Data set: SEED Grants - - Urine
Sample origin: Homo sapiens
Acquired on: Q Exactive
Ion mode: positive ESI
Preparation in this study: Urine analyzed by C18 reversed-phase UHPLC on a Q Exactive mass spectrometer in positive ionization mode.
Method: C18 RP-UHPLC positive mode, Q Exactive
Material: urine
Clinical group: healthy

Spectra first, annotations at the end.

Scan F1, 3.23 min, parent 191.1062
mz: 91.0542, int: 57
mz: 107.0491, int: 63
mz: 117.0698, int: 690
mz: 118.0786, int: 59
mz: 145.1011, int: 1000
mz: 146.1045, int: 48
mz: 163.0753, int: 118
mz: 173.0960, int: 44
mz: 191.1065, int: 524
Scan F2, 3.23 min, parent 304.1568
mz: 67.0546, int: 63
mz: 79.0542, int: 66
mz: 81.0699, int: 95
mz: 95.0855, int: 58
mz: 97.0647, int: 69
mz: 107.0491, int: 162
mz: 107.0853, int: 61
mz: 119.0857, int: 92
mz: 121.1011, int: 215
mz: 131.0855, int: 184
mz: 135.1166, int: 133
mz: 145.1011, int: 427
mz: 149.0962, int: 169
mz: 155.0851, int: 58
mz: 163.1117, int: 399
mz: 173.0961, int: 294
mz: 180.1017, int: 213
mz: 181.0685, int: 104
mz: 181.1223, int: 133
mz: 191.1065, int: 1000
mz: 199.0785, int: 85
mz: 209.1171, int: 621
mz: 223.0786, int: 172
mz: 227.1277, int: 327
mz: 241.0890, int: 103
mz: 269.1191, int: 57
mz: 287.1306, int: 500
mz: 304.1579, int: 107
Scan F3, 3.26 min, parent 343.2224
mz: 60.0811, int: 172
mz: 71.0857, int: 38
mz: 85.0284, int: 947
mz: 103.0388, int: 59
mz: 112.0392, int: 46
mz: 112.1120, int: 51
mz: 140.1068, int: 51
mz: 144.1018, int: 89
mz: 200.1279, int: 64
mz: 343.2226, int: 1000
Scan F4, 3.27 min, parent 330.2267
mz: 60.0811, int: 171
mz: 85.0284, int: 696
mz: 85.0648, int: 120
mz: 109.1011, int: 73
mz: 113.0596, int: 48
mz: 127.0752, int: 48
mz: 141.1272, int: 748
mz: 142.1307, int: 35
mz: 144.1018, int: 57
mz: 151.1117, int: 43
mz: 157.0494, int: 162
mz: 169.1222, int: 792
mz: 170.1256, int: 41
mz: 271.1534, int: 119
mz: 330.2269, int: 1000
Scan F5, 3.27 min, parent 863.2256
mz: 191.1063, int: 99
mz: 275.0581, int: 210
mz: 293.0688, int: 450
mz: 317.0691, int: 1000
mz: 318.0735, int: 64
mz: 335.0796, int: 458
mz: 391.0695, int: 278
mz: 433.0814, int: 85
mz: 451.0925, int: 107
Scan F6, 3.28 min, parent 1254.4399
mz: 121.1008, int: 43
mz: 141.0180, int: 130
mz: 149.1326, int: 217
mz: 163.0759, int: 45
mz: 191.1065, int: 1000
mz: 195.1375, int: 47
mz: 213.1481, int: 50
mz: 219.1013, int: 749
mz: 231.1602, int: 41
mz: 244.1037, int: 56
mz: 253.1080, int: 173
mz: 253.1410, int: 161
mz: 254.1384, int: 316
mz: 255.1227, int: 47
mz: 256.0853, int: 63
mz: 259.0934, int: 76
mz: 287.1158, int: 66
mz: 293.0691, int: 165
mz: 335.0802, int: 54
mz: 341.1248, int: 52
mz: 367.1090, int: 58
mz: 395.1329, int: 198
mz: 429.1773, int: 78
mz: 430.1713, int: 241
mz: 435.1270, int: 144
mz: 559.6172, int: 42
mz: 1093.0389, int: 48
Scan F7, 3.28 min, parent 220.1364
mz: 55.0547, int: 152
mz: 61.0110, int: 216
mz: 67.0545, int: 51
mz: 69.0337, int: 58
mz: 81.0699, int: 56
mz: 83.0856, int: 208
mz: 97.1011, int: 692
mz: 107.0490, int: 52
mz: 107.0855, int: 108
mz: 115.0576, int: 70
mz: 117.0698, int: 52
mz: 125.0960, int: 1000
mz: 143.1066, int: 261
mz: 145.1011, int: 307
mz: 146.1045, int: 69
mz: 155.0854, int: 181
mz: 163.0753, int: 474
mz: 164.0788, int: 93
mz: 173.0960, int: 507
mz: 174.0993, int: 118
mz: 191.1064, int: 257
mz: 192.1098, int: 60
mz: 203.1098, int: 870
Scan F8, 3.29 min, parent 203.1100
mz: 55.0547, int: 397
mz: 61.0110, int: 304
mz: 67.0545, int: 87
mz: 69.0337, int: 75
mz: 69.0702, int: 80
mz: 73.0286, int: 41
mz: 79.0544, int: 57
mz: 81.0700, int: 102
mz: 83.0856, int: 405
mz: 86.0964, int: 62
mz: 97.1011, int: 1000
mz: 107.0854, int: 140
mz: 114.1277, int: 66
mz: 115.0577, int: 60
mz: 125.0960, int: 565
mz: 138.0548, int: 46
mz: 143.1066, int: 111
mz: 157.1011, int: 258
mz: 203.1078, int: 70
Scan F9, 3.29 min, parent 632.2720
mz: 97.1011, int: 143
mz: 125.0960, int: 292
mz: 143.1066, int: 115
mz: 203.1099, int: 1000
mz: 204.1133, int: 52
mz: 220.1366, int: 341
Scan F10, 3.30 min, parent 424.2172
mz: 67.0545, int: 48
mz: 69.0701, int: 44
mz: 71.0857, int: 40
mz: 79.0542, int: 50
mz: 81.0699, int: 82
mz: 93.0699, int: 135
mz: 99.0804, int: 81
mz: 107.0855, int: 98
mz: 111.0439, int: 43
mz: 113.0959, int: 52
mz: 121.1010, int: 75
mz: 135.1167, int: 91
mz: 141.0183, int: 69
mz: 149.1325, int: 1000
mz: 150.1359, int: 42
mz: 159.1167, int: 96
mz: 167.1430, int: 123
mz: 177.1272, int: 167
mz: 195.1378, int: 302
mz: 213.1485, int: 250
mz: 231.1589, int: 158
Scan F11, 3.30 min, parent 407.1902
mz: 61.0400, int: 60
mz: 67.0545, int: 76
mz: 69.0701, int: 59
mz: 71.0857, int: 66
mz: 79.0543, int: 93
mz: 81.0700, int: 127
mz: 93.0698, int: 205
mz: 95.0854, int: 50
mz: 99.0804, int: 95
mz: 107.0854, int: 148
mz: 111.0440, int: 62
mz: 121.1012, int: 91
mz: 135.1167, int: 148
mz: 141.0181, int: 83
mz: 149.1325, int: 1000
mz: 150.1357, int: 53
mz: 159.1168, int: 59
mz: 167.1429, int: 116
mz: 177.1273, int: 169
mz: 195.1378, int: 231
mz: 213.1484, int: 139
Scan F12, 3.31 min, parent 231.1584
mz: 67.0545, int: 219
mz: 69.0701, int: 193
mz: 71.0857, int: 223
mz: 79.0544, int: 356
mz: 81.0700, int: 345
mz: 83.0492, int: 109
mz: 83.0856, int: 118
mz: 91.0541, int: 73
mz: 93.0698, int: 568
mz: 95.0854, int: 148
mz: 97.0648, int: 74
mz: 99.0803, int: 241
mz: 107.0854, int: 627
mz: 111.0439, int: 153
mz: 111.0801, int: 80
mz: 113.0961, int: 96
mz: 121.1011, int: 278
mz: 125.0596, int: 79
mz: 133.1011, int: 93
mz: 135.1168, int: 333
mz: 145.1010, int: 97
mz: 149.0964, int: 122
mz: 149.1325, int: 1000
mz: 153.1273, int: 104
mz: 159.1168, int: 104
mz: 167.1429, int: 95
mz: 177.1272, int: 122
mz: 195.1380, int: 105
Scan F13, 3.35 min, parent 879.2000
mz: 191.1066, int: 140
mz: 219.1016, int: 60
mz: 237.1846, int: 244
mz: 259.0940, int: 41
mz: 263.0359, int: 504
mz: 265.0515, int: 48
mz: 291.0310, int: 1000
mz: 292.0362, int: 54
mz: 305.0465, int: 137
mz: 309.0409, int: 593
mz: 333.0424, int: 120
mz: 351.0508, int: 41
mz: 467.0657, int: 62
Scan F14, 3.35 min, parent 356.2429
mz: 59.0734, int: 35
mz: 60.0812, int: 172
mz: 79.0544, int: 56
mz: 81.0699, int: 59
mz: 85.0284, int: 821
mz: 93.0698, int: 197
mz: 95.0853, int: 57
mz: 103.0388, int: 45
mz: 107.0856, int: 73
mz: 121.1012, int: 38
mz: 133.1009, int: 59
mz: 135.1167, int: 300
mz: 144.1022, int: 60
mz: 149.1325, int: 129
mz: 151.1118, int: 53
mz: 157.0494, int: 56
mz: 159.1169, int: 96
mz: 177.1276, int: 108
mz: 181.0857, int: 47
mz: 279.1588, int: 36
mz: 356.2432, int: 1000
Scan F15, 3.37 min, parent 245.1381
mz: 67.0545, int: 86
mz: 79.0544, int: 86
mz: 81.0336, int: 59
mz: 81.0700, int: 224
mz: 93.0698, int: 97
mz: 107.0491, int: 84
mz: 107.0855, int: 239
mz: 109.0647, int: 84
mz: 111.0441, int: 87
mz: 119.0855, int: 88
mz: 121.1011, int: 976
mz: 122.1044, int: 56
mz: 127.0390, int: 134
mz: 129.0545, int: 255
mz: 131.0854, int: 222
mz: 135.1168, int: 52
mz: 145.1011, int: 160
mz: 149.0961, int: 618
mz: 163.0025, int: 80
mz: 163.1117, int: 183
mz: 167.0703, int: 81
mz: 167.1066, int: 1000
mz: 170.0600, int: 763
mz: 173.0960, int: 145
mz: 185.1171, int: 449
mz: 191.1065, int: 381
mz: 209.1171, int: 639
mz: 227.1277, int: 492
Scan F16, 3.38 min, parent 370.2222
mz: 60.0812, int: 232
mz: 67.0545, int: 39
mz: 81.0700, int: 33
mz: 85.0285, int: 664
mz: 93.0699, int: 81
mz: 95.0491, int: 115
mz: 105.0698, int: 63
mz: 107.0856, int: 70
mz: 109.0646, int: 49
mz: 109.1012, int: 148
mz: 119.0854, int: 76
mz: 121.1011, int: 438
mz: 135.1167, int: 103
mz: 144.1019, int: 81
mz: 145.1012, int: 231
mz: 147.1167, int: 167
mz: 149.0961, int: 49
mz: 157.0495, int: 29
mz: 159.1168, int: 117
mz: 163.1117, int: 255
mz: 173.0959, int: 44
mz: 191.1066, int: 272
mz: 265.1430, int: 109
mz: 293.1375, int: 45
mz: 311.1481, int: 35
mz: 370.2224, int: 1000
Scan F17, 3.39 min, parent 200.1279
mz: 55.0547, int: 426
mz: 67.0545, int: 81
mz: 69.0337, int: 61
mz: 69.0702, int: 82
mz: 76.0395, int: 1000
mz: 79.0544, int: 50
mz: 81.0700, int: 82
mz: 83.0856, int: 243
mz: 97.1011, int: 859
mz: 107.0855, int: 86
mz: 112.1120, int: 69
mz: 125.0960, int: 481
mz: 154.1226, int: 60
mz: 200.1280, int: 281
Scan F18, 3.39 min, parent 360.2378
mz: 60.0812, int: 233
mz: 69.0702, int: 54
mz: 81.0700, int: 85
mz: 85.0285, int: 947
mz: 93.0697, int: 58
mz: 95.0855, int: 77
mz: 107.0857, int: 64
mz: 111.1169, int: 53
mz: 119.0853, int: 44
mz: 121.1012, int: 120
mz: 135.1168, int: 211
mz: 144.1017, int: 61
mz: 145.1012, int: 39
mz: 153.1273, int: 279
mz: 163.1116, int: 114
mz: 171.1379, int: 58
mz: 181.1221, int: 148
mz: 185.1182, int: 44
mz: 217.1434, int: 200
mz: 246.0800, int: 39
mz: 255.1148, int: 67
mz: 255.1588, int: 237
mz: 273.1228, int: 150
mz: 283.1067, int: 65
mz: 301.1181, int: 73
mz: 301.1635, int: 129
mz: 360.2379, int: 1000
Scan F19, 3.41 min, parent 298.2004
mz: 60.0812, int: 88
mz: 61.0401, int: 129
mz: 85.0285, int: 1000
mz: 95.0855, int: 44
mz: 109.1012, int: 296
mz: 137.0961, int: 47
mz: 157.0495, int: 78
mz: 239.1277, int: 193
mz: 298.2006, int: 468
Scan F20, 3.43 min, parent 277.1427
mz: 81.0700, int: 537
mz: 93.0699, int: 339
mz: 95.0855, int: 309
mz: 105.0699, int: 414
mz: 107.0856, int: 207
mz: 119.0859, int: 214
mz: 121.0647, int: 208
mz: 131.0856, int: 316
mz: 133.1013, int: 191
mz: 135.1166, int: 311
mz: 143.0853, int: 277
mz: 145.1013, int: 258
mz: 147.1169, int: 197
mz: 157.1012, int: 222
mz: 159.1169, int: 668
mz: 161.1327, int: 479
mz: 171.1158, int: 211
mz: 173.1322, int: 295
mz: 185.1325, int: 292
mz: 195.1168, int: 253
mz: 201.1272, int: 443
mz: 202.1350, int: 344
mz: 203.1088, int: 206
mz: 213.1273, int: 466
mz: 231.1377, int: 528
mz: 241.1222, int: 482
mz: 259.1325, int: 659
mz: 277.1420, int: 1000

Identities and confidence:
F1 (191.1062): Ion formula C12H15O2+; adduct and structure open. Possibly formed in the source. Estimated probability 1.00. Co-elutes with F2, which gives this ion as a fragment: possibly formed in the source.
Fragment ions: 191.1065 = C12H15O2+ precursor; 173.0960 = C12H13O+ (H2O lost); 163.0753 = C10H11O2+ (C2H4 lost); 145.1011 = C11H13+ (CH2O2 lost); 117.0698 = C9H9+ (C3H6O2 lost); 107.0491 = C7H7O+ (C5H8O lost); 91.0542 = C7H7+ (C5H8O2 lost)
F2 (304.1568): The ion is best explained as C14H26NO4S+.
Fragment ions: 304.1579 = C14H26NO4S+ precursor; 287.1306 = C14H23O4S+ (NH3 lost); 269.1191 = C14H21O3S+ (H2O + NH3 lost); 241.0890 = C12H17O3S+ (C2H9NO lost); 227.1277 = C12H19O4+ (C2H7NS lost); 223.0786 = C12H15O2S+ (C2H11NO2 lost); 209.1171 = C12H17O3+ (C2H9NOS lost); 199.0785 = C10H15O2S+ (C4H11NO2 lost); 191.1065 = C12H15O2+ (C2H11NO2S lost); 181.1223 = C11H17O2+ (C3H9NO2S lost); 180.1017 = C10H14NO2+ (C4H12O2S lost); 173.0961 = C12H13O+ (C2H13NO3S lost); 163.1117 = C11H15O+ (C3H11NO3S lost); 155.0851 = C12H11+ (C2H15NO4S lost); 149.0962 = C10H13O+ (C4H13NO3S lost); 145.1011 = C11H13+ (C3H13NO4S lost); 135.1166 = C10H15+ (C4H11NO4S lost); 131.0855 = C10H11+ (C4H15NO4S lost); 121.1011 = C9H13+ (C5H13NO4S lost); 119.0857 = C9H11+ (C5H15NO4S lost); 107.0853 = C8H11+ (C6H15NO4S lost); 107.0491 = C7H7O+ (C7H19NO3S lost); 97.0647 = C6H9O+; 95.0855 = C7H11+; 81.0699 = C6H9+; 79.0542 = C6H7+; 67.0546 = C5H7+
F3 (343.2224): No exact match. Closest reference: CAR 8:1 ([M+H]+ 286.2013), shifted by +57.0215 (+C2H3NO). Likely C17H30N2O5, observed as [M+H]+. The formula is firmer than the structure.
Fragment ions: 343.2226 = C17H31N2O5+ precursor; 200.1279 = C10H18NO3+ (C7H13NO2 lost); 144.1018 = C7H14NO2+ (C10H17NO3 lost); 112.0392 = C5H6NO2+; 85.0284 = C4H5O2+; 60.0811 = C3H10N+
F4 (330.2267): Level 3: CAR 10:1;O | C17H31NO5 | [M+H]+.
Fragment ions: 330.2269 = C17H32NO5+ precursor; 271.1534 = C14H23O5+ (C3H9N lost); 169.1222 = C10H17O2+ (C7H15NO3 lost); 157.0494 = C7H9O4+ (C10H23NO lost); 151.1117 = C10H15O+ (C7H17NO4 lost); 144.1018 = C7H14NO2+ (C10H18O3 lost); 141.1272 = C9H17O+ (C8H15NO4 lost); 127.0752 = C7H11O2+; 113.0596 = C6H9O2+; 109.1011 = C8H13+; 85.0648 = C5H9O+; 85.0284 = C4H5O2+; 60.0811 = C3H10N+
F5 (863.2256): Unassigned.
F6 (1254.4399): Unknown.
F7 (220.1364): Ion formula C10H22NO2S+; adduct and structure open.
Fragment ions: 203.1098 = C10H19O2S+ (NH3 lost); 143.1066 = C8H15O2+ (C2H7NS lost); 125.0960 = C8H13O+ (C2H9NOS lost); 117.0698 = C9H9+ (CH13NO2S lost); 115.0576 = C6H11S+ (C4H11NO2 lost); 107.0855 = C8H11+ (C2H11NO2S lost); 107.0490 = C7H7O+ (C3H15NOS lost); 97.1011 = C7H13+ (C3H9NO2S lost); 83.0856 = C6H11+ (C4H11NO2S lost); 81.0699 = C6H9+ (C4H13NO2S lost); 69.0337 = C4H5O+ (C6H17NOS lost); 67.0545 = C5H7+ (C5H15NO2S lost); 61.0110 = C2H5S+ (C8H17NO2 lost); 55.0547 = C4H7+ (C6H15NO2S lost)
F8 (203.1100): Ion formula C10H19O2S+; adduct and structure open.
Fragment ions: 203.1078 = C10H19O2S+ precursor; 143.1066 = C8H15O2+ (C2H4S lost); 125.0960 = C8H13O+ (C2H6OS lost); 115.0577 = C6H11S+ (C4H8O2 lost); 107.0854 = C8H11+ (C2H8O2S lost); 97.1011 = C7H13+ (C3H6O2S lost); 83.0856 = C6H11+ (C4H8O2S lost); 81.0700 = C6H9+ (C4H10O2S lost); 79.0544 = C6H7+ (C4H12O2S lost); 73.0286 = C3H5O2+ (C7H14S lost); 69.0702 = C5H9+ (C5H10O2S lost); 69.0337 = C4H5O+ (C6H14OS lost); 67.0545 = C5H7+ (C5H12O2S lost); 61.0110 = C2H5S+ (C8H14O2 lost); 55.0547 = C4H7+ (C6H12O2S lost)
F9 (632.2720): No confident match or formula.
F10 (424.2172): Likely formula C18H30O10 ([M+NH4]+, ion C18H34NO10+).
Fragment ions: 231.1589 = C12H23O4+ (C6H11NO6 lost); 213.1485 = C12H21O3+; 195.1378 = C12H19O2+; 177.1272 = C12H17O+; 167.1430 = C11H19O+; 159.1167 = C12H15+; 149.1325 = C11H17+; 141.0183 = C6H5O4+; 135.1167 = C10H15+; 121.1010 = C9H13+; 113.0959 = C7H13O+; 111.0439 = C6H7O2+; 107.0855 = C8H11+; 99.0804 = C6H11O+; 93.0699 = C7H9+; 81.0699 = C6H9+; 79.0542 = C6H7+; 71.0857 = C5H11+; 69.0701 = C5H9+; 67.0545 = C5H7+
F11 (407.1902): Ion formula C18H31O10+; adduct and structure open.
Fragment ions: 213.1484 = C12H21O3+ (C6H10O7 lost); 195.1378 = C12H19O2+; 177.1273 = C12H17O+; 167.1429 = C11H19O+; 159.1168 = C12H15+; 149.1325 = C11H17+; 141.0181 = C6H5O4+; 135.1167 = C10H15+; 121.1012 = C9H13+; 111.0440 = C6H7O2+; 107.0854 = C8H11+; 99.0804 = C6H11O+; 95.0854 = C7H11+; 93.0698 = C7H9+; 81.0700 = C6H9+; 79.0543 = C6H7+; 71.0857 = C5H11+; 69.0701 = C5H9+; 67.0545 = C5H7+
F12 (231.1584): Ion formula C12H23O4+; adduct and structure open. Estimated probability 1.00.
Fragment ions: 195.1380 = C12H19O2+ (2 H2O lost); 177.1272 = C12H17O+ (3 H2O lost); 167.1429 = C11H19O+ (CH2O2 + H2O lost); 159.1168 = C12H15+ (H8O4 lost); 153.1273 = C10H17O+ (C2H6O3 lost); 149.1325 = C11H17+ (CH6O4 lost); 149.0964 = C10H13O+ (C2H10O3 lost); 145.1010 = C11H13+ (CH10O4 lost); 135.1168 = C10H15+ (C2H8O4 lost); 133.1011 = C10H13+ (C2H10O4 lost); 125.0596 = C7H9O2+ (C5H14O2 lost); 121.1011 = C9H13+ (C3H10O4 lost); 113.0961 = C7H13O+ (C5H10O3 lost); 111.0801 = C7H11O+ (C5H12O3 lost); 111.0439 = C6H7O2+ (C6H16O2 lost); 107.0854 = C8H11+ (C4H12O4 lost); 99.0803 = C6H11O+ (C6H12O3 lost); 97.0648 = C6H9O+ (C6H14O3 lost); 95.0854 = C7H11+ (C5H12O4 lost); 93.0698 = C7H9+ (C5H14O4 lost); 91.0541 = C7H7+ (C5H16O4 lost); 83.0856 = C6H11+ (C6H12O4 lost); 83.0492 = C5H7O+ (C7H16O3 lost); 81.0700 = C6H9+ (C6H14O4 lost); 79.0544 = C6H7+ (C6H16O4 lost); 71.0857 = C5H11+ (C7H12O4 lost); 69.0701 = C5H9+ (C7H14O4 lost); 67.0545 = C5H7+ (C7H16O4 lost)
F13 (879.2000): Unassigned.
F14 (356.2429): Level 3: CAR 12:2;O | C19H33NO5 | [M+H]+. The places of the oxygens and of any double bond are not determined.
Fragment ions: 356.2432 = C19H34NO5+ precursor; 279.1588 = C16H23O4+ (C3H11NO lost); 181.0857 = C10H13O3+ (C9H21NO2 lost); 177.1276 = C12H17O+ (C7H17NO4 lost); 159.1169 = C12H15+ (C7H19NO5 lost); 157.0494 = C7H9O4+ (C12H25NO lost); 151.1118 = C10H15O+; 149.1325 = C11H17+; 144.1022 = C7H14NO2+; 135.1167 = C10H15+; 133.1009 = C10H13+; 121.1012 = C9H13+; 107.0856 = C8H11+; 103.0388 = C4H7O3+; 95.0853 = C7H11+; 93.0698 = C7H9+; 85.0284 = C4H5O2+; 81.0699 = C6H9+; 79.0544 = C6H7+; 60.0812 = C3H10N+
F15 (245.1381): Likely formula C12H20O5 ([M+H]+, ion C12H21O5+).
Ranked candidates for C12H20O5 [M+H]+: 6-[5-(carboxymethyl)oxolan-2-yl]hexanoic acid, O=C(O)CCCCCC1CCC(CC(=O)O)O1: 11%; none of these: 89%
Fragment ions: 227.1277 = C12H19O4+ (H2O lost); 209.1171 = C12H17O3+ (2 H2O lost); 191.1065 = C12H15O2+ (3 H2O lost); 185.1171 = C10H17O3+ (C2H4O2 lost); 173.0960 = C12H13O+ (H8O4 lost); 167.1066 = C10H15O2+ (C2H6O3 lost); 167.0703 = C9H11O3+ (C3H10O2 lost); 163.1117 = C11H15O+ (CH6O4 lost); 149.0961 = C10H13O+ (C2H8O4 lost); 145.1011 = C11H13+ (CH8O5 lost); 135.1168 = C10H15+ (C2H6O5 lost); 131.0854 = C10H11+ (C2H10O5 lost); 129.0545 = C6H9O3+ (C6H12O2 lost); 127.0390 = C6H7O3+ (C6H14O2 lost); 121.1011 = C9H13+ (C3H8O5 lost); 119.0855 = C9H11+ (C3H10O5 lost); 111.0441 = C6H7O2+ (C6H14O3 lost); 109.0647 = C7H9O+ (C5H12O4 lost); 107.0855 = C8H11+ (C4H10O5 lost); 107.0491 = C7H7O+ (C5H14O4 lost); 93.0698 = C7H9+ (C5H12O5 lost); 81.0700 = C6H9+ (C6H12O5 lost); 81.0336 = C5H5O+ (C7H16O4 lost); 79.0544 = C6H7+ (C6H14O5 lost); 67.0545 = C5H7+ (C7H14O5 lost)
F16 (370.2222): CAR 12:3;O2, C19H31NO6, [M+H]+; acylcarnitine by its class-specific fragments.
Fragment ions: 370.2224 = C19H32NO6+ precursor; 311.1481 = C16H23O6+ (C3H9N lost); 293.1375 = C16H21O5+ (C3H11NO lost); 265.1430 = C15H21O4+ (C4H11NO2 lost); 191.1066 = C12H15O2+ (C7H17NO4 lost); 173.0959 = C12H13O+ (C7H19NO5 lost); 163.1117 = C11H15O+; 159.1168 = C12H15+; 157.0495 = C7H9O4+; 149.0961 = C10H13O+; 147.1167 = C11H15+; 145.1012 = C11H13+; 144.1019 = C7H14NO2+; 135.1167 = C10H15+; 121.1011 = C9H13+; 119.0854 = C9H11+; 109.1012 = C8H13+; 109.0646 = C7H9O+; 107.0856 = C8H11+; 105.0698 = C8H9+; 95.0491 = C6H7O+; 93.0699 = C7H9+; 85.0285 = C4H5O2+; 81.0700 = C6H9+; 67.0545 = C5H7+; 60.0812 = C3H10N+
F17 (200.1279): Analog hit: 3-hydroxynonanoyl glycine | CCCCCCC(O)CC(=O)NCC(=O)O | [M+H-H2O]+ | delta -14.0157 | -CH2. Ion formula C10H18NO3+. The link is tentative.
Fragment ions: 200.1280 = C10H18NO3+ precursor; 154.1226 = C9H16NO+ (CH2O2 lost); 125.0960 = C8H13O+ (C2H5NO2 lost); 107.0855 = C8H11+ (C2H7NO3 lost); 97.1011 = C7H13+ (C3H5NO3 lost); 83.0856 = C6H11+ (C4H7NO3 lost); 81.0700 = C6H9+ (C4H9NO3 lost); 79.0544 = C6H7+ (C4H11NO3 lost); 76.0395 = C2H6NO2+ (C8H12O lost); 69.0702 = C5H9+ (C5H9NO3 lost); 69.0337 = C4H5O+ (C6H13NO2 lost); 67.0545 = C5H7+ (C5H11NO3 lost); 55.0547 = C4H7+ (C6H11NO3 lost)
F18 (360.2378): [M+H]+ of CAR 11:1;O2, C18H33NO6 (rule-based lipid annotation).
Fragment ions: 360.2379 = C18H34NO6+ precursor; 301.1635 = C15H25O6+ (C3H9N lost); 255.1588 = C14H23O4+ (C4H11NO2 lost); 217.1434 = C11H21O4+ (C7H13NO2 lost); 181.1221 = C11H17O2+ (C7H17NO4 lost); 171.1379 = C10H19O2+ (C8H15NO4 lost); 163.1116 = C11H15O+ (C7H19NO5 lost); 153.1273 = C10H17O+; 145.1012 = C11H13+; 144.1017 = C7H14NO2+; 135.1168 = C10H15+; 121.1012 = C9H13+; 119.0853 = C9H11+; 111.1169 = C8H15+; 107.0857 = C8H11+; 95.0855 = C7H11+; 93.0697 = C7H9+; 85.0285 = C4H5O2+; 81.0700 = C6H9+; 69.0702 = C5H9+; 60.0812 = C3H10N+
F19 (298.2004): CAR 9:2, C16H27NO4, [M+H]+; acylcarnitine by its class-specific fragments.
Fragment ions: 298.2006 = C16H28NO4+ precursor; 239.1277 = C13H19O4+ (C3H9N lost); 157.0495 = C7H9O4+ (C9H19N lost); 137.0961 = C9H13O+ (C7H15NO3 lost); 109.1012 = C8H13+ (C8H15NO4 lost); 95.0855 = C7H11+; 85.0285 = C4H5O2+; 60.0812 = C3H10N+
F20 (277.1427): Ion formula probably C16H21O4+.
Fragment ions: 277.1420 = C16H21O4+ precursor; 259.1325 = C16H19O3+ (H2O lost); 241.1222 = C16H17O2+ (2 H2O lost); 231.1377 = C15H19O2+ (CH2O2 lost); 213.1273 = C15H17O+ (CH2O2 + H2O lost); 202.1350 = C14H18O+•; 201.1272 = C14H17O+ (C2H4O3 lost); 195.1168 = C15H15+ (CH6O4 lost); 185.1325 = C14H17+ (C2H4O4 lost); 173.1322 = C13H17+ (C3H4O4 lost); 171.1158 = C13H15+ (C3H6O4 lost); 161.1327 = C12H17+ (C4H4O4 lost); 159.1169 = C12H15+ (C4H6O4 lost); 157.1012 = C12H13+ (C4H8O4 lost); 147.1169 = C11H15+ (C5H6O4 lost); 145.1013 = C11H13+ (C5H8O4 lost); 143.0853 = C11H11+ (C5H10O4 lost); 135.1166 = C10H15+ (C6H6O4 lost); 133.1013 = C10H13+ (C6H8O4 lost); 131.0856 = C10H11+ (C6H10O4 lost); 121.0647 = C8H9O+ (C8H12O3 lost); 119.0859 = C9H11+ (C7H10O4 lost); 107.0856 = C8H11+ (C8H10O4 lost); 105.0699 = C8H9+ (C8H12O4 lost); 95.0855 = C7H11+ (C9H10O4 lost); 93.0699 = C7H9+ (C9H12O4 lost); 81.0700 = C6H9+ (C10H12O4 lost)
